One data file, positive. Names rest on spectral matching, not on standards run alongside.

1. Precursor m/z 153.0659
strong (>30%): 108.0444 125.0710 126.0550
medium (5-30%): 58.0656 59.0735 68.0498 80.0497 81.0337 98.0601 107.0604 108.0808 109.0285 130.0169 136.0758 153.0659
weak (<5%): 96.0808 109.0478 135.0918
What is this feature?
C7H9N2O2+; most likely C7H8N2O2 as [M+H]+. No structure assigned. It comes off at 50 s.
Peak formulas, by exact mass: m/z 68.0498 C4H6N+ (loss of C3H3NO2); m/z 80.0497 C5H6N+ (loss of C2H3NO2); m/z 81.0337 C5H5O+ (loss of C2H4N2O); m/z 98.0601 C5H8NO+ (loss of C2HNO); m/z 107.0604 C6H7N2+ (loss of CH2O2); m/z 108.0444 C6H6NO+ (loss of CH3NO); m/z 109.0285 C6H5O2+ (loss of CH4N2); m/z 125.0710 C6H9N2O+ (loss of CO); m/z 126.0550 C6H8NO2+ (loss of HCN); m/z 153.0659 precursor

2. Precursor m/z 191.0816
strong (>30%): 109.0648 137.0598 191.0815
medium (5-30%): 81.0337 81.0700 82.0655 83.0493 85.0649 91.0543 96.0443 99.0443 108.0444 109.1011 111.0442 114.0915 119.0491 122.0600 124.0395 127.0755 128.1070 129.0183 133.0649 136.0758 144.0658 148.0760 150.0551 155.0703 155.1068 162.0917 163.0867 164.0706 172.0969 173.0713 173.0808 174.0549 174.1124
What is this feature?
Ion formula C10H11N2O2+; adduct and structure open. It comes off at 54 s.
Peak formulas, by exact mass: m/z 81.0337 C5H5O+; m/z 81.0700 C6H9+; m/z 82.0655 C5H8N+; m/z 83.0493 C5H7O+; m/z 91.0543 C7H7+; m/z 96.0443 C5H6NO+ (loss of C5H5NO); m/z 99.0443 C5H7O2+ (loss of C5H4N2); m/z 108.0444 C6H6NO+ (loss of C4H5NO); m/z 109.0648 C7H9O+ (loss of C3H2N2O); m/z 111.0442 C6H7O2+ (loss of C4H4N2); m/z 119.0491 C8H7O+ (loss of C2H4N2O); m/z 122.0600 C7H8NO+ (loss of C3H3NO); m/z 124.0395 C6H6NO2+ (loss of C4H5N); m/z 133.0649 C9H9O+ (loss of CH2N2O); m/z 136.0758 C8H10NO+ (loss of C2HNO); m/z 137.0598 C8H9O2+ (loss of C2H2N2); m/z 148.0760 C9H10NO+ (loss of HNCO); m/z 150.0551 C8H8NO2+ (loss of C2H3N); m/z 163.0867 C9H11N2O+ (loss of CO); m/z 164.0706 C9H10NO2+ (loss of HCN); m/z 173.0713 C10H9N2O+ (loss of H2O); m/z 174.0549 C10H8NO2+ (loss of NH3); m/z 191.0815 precursor

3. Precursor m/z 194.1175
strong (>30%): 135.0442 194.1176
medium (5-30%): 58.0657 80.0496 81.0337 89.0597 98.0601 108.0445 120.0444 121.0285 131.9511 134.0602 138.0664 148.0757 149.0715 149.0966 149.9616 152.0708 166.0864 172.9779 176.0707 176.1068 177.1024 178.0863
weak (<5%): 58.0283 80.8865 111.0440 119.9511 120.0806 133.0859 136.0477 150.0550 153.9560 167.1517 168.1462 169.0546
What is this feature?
Ion formula C11H16NO2+; adduct and structure open. It comes off at 49 s.
Candidates for C11H17NO3 [M+H-H2O]+, with the chance of each: isoproterenol, CC(C)NCC(O)c1ccc(O)c(O)c1 (17%); other (83%)
Peak formulas, by exact mass: m/z 58.0283 C2H4NO+; m/z 58.0657 C3H8N+; m/z 80.0496 C5H6N+; m/z 81.0337 C5H5O+; m/z 98.0601 C5H8NO+ (loss of C6H8O); m/z 108.0445 C6H6NO+ (loss of C5H10O); m/z 111.0440 C6H7O2+ (loss of C5H9N); m/z 120.0444 C7H6NO+ (loss of C4H10O); m/z 120.0806 C8H10N+ (loss of C3H6O2); m/z 121.0285 C7H5O2+ (loss of C4H11N); m/z 134.0602 C8H8NO+ (loss of C3H8O); m/z 135.0442 C8H7O2+ (loss of C3H9N); m/z 148.0757 C9H10NO+ (loss of C2H6O); m/z 149.0966 C10H13O+ (loss of CH3NO); m/z 150.0550 C8H8NO2+ (loss of C3H8); m/z 152.0708 C8H10NO2+ (loss of C3H6); m/z 166.0864 C9H12NO2+ (loss of C2H4); m/z 176.1068 C11H14NO+ (loss of H2O); m/z 178.0863 C10H12NO2+ (loss of CH4); m/z 194.1176 precursor

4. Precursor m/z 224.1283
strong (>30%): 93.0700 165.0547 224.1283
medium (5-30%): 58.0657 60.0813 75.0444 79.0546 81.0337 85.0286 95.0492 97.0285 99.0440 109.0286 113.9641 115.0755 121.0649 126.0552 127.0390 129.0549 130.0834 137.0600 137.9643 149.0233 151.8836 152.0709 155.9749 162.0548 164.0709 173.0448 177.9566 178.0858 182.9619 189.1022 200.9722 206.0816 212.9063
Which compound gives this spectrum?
Ion formula C12H18NO3+; adduct and structure open. It comes off at 53 s.
Peak formulas, by exact mass: m/z 58.0657 C3H8N+; m/z 60.0813 C3H10N+; m/z 75.0444 C3H7O2+; m/z 79.0546 C6H7+; m/z 81.0337 C5H5O+; m/z 85.0286 C4H5O2+; m/z 93.0700 C7H9+; m/z 95.0492 C6H7O+; m/z 97.0285 C5H5O2+; m/z 99.0440 C5H7O2+; m/z 109.0286 C6H5O2+; m/z 115.0755 C6H11O2+; m/z 121.0649 C8H9O+; m/z 126.0552 C6H8NO2+ (loss of C6H10O); m/z 127.0390 C6H7O3+ (loss of C6H11N); m/z 129.0549 C6H9O3+ (loss of C6H9N); m/z 137.0600 C8H9O2+ (loss of C4H9NO); m/z 152.0709 C8H10NO2+ (loss of C4H8O); m/z 162.0548 C9H8NO2+ (loss of C3H10O); m/z 164.0709 C9H10NO2+ (loss of C3H8O); m/z 165.0547 C9H9O3+ (loss of C3H9N); m/z 178.0858 C10H12NO2+ (loss of C2H6O); m/z 224.1283 precursor

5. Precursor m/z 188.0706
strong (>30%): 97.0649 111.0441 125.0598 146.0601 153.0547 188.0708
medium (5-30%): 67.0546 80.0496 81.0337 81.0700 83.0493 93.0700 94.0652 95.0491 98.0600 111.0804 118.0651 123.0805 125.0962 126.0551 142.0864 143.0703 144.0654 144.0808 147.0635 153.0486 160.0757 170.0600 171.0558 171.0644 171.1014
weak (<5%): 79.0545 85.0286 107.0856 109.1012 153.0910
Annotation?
Ion formula C11H10NO2+; adduct and structure open. It comes off at 51 s.
Peak formulas, by exact mass: m/z 67.0546 C5H7+; m/z 79.0545 C6H7+; m/z 80.0496 C5H6N+; m/z 81.0337 C5H5O+; m/z 83.0493 C5H7O+; m/z 85.0286 C4H5O2+; m/z 95.0491 C6H7O+ (loss of C5H3NO); m/z 111.0441 C6H7O2+ (loss of C5H3N); m/z 118.0651 C8H8N+ (loss of C3H2O2); m/z 144.0808 C10H10N+ (loss of CO2); m/z 146.0601 C9H8NO+ (loss of C2H2O); m/z 160.0757 C10H10NO+ (loss of CO); m/z 170.0600 C11H8NO+ (loss of H2O); m/z 188.0708 precursor

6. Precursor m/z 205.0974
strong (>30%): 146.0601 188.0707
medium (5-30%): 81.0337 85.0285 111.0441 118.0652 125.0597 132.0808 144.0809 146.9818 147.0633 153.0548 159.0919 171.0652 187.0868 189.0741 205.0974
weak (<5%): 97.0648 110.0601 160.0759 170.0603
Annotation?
Level 3: C11H12N2O2 | [M+H]+ | Tryptophan or isomer | NC(Cc1c[nH]c2ccccc12)C(=O)O Could also be O=C(O)CNCc1c[nH]c2ccccc12. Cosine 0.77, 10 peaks. It comes off at 50 s.
Peak formulas, by exact mass: m/z 118.0652 C8H8N+ (loss of C3H5NO2); m/z 132.0808 C9H10N+ (loss of C2H3NO2); m/z 144.0809 C10H10N+ (loss of CH3NO2); m/z 146.0601 C9H8NO+ (loss of C2H5NO); m/z 159.0919 C10H11N2+ (loss of CH2O2); m/z 160.0759 C10H10NO+ (loss of CH3NO); m/z 170.0603 C11H8NO+ (loss of H2O + NH3); m/z 188.0707 C11H10NO2+ (loss of NH3); m/z 205.0974 precursor

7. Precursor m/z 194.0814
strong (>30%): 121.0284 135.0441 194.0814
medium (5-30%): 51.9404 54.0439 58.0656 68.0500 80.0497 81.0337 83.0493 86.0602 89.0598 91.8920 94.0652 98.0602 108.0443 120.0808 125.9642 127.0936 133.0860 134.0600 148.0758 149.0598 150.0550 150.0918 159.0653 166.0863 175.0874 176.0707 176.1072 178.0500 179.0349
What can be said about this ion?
Ion formula C10H12NO3+; adduct and structure open. It comes off at 53 s.
Peak formulas, by exact mass: m/z 58.0656 C3H8N+; m/z 68.0500 C4H6N+; m/z 80.0497 C5H6N+; m/z 81.0337 C5H5O+; m/z 83.0493 C5H7O+; m/z 86.0602 C4H8NO+; m/z 89.0598 C4H9O2+; m/z 94.0652 C6H8N+; m/z 98.0602 C5H8NO+ (loss of C5H4O2); m/z 108.0443 C6H6NO+ (loss of C4H6O2); m/z 120.0808 C8H10N+ (loss of C2H2O3); m/z 121.0284 C7H5O2+ (loss of C3H7NO); m/z 134.0600 C8H8NO+ (loss of C2H4O2); m/z 135.0441 C8H7O2+ (loss of C2H5NO); m/z 148.0758 C9H10NO+ (loss of CH2O2); m/z 149.0598 C9H9O2+ (loss of CH3NO); m/z 150.0550 C8H8NO2+ (loss of C2H4O); m/z 150.0918 C9H12NO+ (loss of CO2); m/z 166.0863 C9H12NO2+ (loss of CO); m/z 176.0707 C10H10NO2+ (loss of H2O); m/z 178.0500 C9H8NO3+ (loss of CH4); m/z 194.0814 precursor

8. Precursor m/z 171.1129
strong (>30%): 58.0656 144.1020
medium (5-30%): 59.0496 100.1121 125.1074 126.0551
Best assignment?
Ion formula C8H15N2O2+; adduct and structure open. It comes off at 55 s.
Peak formulas, by exact mass: m/z 58.0656 C3H8N+; m/z 59.0496 C3H7O+; m/z 100.1121 C6H14N+ (loss of C2HNO2); m/z 125.1074 C7H13N2+ (loss of CH2O2); m/z 126.0551 C6H8NO2+ (loss of C2H7N); m/z 144.1020 C7H14NO2+ (loss of HCN)

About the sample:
Source: Homo sapiens
Acquired on: Q Exactive
Sample metadata: material: human milk
Repository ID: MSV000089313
